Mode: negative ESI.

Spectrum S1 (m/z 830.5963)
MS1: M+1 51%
strong (>30%): 281.2488 [C18H33O2-]
medium (5-30%): 61.9870 92.0756 110.9559 279.2329 [C18H31O2-] 282.2533 379.6950 482.1016 636.9219 770.5682
Assignment: Level 3: PC 18:1_18:1 | C44H84NO8P | [M+HCOO]-. Eluted at 15.0 min. Energy setting: 24.

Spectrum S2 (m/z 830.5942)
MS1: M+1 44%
strong (>30%): 281.2491 [C18H33O2-]
medium (5-30%): 61.9869 92.0728 279.2336 [C18H31O2-] 282.2525 302.2262 303.2333 [C20H31O2-] 770.5720 [C43H81NO8P-] 771.5723
weak (<5%): 780.7527
Assignment: Level 3: PC 18:1_18:1 | C44H84NO8P | [M+HCOO]-. Eluted at 13.9 min. Energy setting: 24.

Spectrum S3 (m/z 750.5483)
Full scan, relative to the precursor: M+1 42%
strong (>30%): 303.2335 [C20H31O2-]
medium (5-30%): 71.9256 143.1241 206.9360 259.2440 [C19H31-] 304.2367 446.3044 [C23H45NO5P-] 464.3152 [C23H47NO6P-] 673.9019 750.5461 [precursor]
Assignment: C43H77NO7P-; most likely C43H78NO7P as [M-H]-. No structure assigned. Eluted at 14.7 min. Energy setting: 24.

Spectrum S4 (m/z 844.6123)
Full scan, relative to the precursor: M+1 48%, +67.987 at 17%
strong (>30%): 83.0237 281.2494 [C18H33O2-]
medium (5-30%): 92.0754 118.9253 234.0598 279.2343 282.2514 316.8311 396.1032 770.5770
Assignment: C46H87NO10P-; most likely C45H86NO8P as [M+HCOO]-. No structure assigned. Eluted at 14.6 min. Energy setting: 24.

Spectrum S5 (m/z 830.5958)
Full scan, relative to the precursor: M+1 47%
strong (>30%): 281.2495 [C18H33O2-]
medium (5-30%): 92.0755 255.2338 [C16H31O2-] 279.2328 [C18H31O2-] 281.2187 281.2790 282.2538 283.2654 [C18H35O2-] 770.5703 [C43H81NO8P-] 771.5742
Assignment: [M+HCOO]- of PC 18:1_18:1, C44H84NO8P (rule-based lipid annotation). Chain lengths come from the fragments; sn-positions and double-bond positions are open. Eluted at 14.4 min. Energy setting: 24.

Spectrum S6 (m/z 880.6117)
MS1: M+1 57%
strong (>30%): 255.2332 [C16H31O2-] 281.2505 303.2332 [C20H31O2-] 331.2648 [C22H35O2-] 820.5840
medium (5-30%): 309.2815 758.6379 819.5809 [C47H82NO8P-•] 821.5996 825.4395
Assignment: Level 3: PC 40:5 | C48H86NO8P | [M+HCOO]-. Eluted at 13.9 min. Energy setting: 24.

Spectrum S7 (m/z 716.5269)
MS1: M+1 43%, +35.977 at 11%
strong (>30%): 92.0765 255.2336 [C16H31O2-] 281.2492 [C18H33O2-]
medium (5-30%): 61.9869 92.0715 [C3H10NO2-] 170.8920 282.2514 372.9634 383.9247 618.7485
Assignment: Composition C39H75NO8P-; not identified further. Eluted at 13.8 min. Energy setting: 24.

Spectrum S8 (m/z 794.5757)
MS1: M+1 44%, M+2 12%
strong (>30%): 283.2648 [C18H35O2-] 331.2655
medium (5-30%): 61.9869 92.0762 255.2333 [C16H31O2-] 284.2681 332.2692 480.3094 [C23H47NO7P-] 685.7216 794.5714 [precursor]
Assignment: Composition C45H81NO8P-; not identified further. Eluted at 14.6 min. Energy setting: 24.

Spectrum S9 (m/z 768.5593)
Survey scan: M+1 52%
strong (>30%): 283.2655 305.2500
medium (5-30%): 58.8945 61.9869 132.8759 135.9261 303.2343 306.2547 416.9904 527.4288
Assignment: C43H79NO8P-; most likely C43H80NO8P as [M-H]-. No structure assigned. Eluted at 14.6 min. Energy setting: 24.

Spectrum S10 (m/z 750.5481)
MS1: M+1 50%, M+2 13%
strong (>30%): 303.2338 [C20H31O2-] 331.2647
medium (5-30%): 92.0758 259.2436 [C19H31-] 304.2371 332.2691 446.3047 [C23H45NO5P-] 464.3165 750.5530 [precursor]
weak (<5%): 436.2855
Assignment: Level 3: C43H78NO7P | [M-H]- | PE O-38:5 or isomer. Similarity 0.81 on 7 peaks. Eluted at 14.3 min. Energy setting: 24.

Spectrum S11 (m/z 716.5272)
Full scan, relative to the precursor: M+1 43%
strong (>30%): 253.2186 255.2335 [C16H31O2-] 281.2490 [C18H33O2-]
medium (5-30%): 61.9869 92.0726 [C3H10NO2-] 256.2367 282.2532 347.2930 545.9915 627.5214
Assignment: Composition C39H75NO8P-; not identified further. Eluted at 14.2 min. Energy setting: 24.

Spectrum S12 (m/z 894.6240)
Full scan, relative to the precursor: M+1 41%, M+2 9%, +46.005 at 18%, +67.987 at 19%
strong (>30%): 92.0752 161.0607 [C10H9O2-] 255.2342 281.2490 [C18H33O2-] 303.2332 [C20H31O2-] 316.3017 [C22H38N-] 331.2633 575.9510 820.5834
Assignment: Fragments are those of a phosphatidylcholine. Mass fits PC 18:1_22:4, C48H86NO8P, as [M+CH3COO]-. Double-bond positions are not determined. Eluted at 13.8 min. Energy setting: 24.

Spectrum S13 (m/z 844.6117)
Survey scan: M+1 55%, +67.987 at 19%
strong (>30%): 281.2493 [C18H33O2-]
medium (5-30%): 59.0126 83.0238 168.0437 [C4H11NO4P-] 255.2339 [C16H31O2-] 279.2346 282.2534 506.3259 [C25H49NO7P-] 770.5754 771.5731
Assignment: Lipid: PC 18:1_18:1 (C44H84NO8P, [M+CH3COO]-). Eluted at 14.2 min. Energy setting: 24.

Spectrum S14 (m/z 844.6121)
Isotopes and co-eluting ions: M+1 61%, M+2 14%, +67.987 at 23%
strong (>30%): 83.0238 281.2494 [C18H33O2-]
medium (5-30%): 59.0124 61.9869 255.2347 279.2336 [C18H31O2-] 282.2531 678.8321 771.3694 822.9710
Assignment: C46H87NO10P-; most likely C45H86NO8P as [M+HCOO]-. No structure assigned. Class: Glycerophospholipids. Eluted at 14.4 min. Energy setting: 24.

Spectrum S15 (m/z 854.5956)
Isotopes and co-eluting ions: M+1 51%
strong (>30%): 255.2328 [C16H31O2-] 283.2645 [C18H35O2-] 303.2336 [C20H31O2-]
medium (5-30%): 61.9871 92.0718 [C3H10NO2-] 92.0773 304.2360 331.2651 [C22H35O2-] 794.5668 795.5676
Assignment: Level 3: PC 18:0_20:4 | C46H84NO8P | [M+HCOO]-. Eluted at 13.9 min. Energy setting: 24.

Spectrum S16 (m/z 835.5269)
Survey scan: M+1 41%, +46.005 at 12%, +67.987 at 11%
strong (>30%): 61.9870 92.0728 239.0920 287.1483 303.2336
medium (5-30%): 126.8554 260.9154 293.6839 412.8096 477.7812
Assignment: Unknown. Eluted at 14.3 min. Energy setting: 24.

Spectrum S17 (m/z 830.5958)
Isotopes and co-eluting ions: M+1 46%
strong (>30%): 281.2495 [C18H33O2-]
medium (5-30%): 255.2328 [C16H31O2-] 279.2339 [C18H31O2-] 282.2527 770.5737 771.5739
weak (<5%): 92.0739 168.0427 281.2181 506.3248
Assignment: Fragments are those of a phosphatidylcholine. Mass fits PC 18:1_18:1, C44H84NO8P, as [M+HCOO]-. Eluted at 14.2 min. Energy setting: 24.

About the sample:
Species: Homo sapiens
Instrument: Thermo Q Exactive Orbitrap
Strain: mobilized peripheral blood CD34+ cells
Material: cultured cells
Sample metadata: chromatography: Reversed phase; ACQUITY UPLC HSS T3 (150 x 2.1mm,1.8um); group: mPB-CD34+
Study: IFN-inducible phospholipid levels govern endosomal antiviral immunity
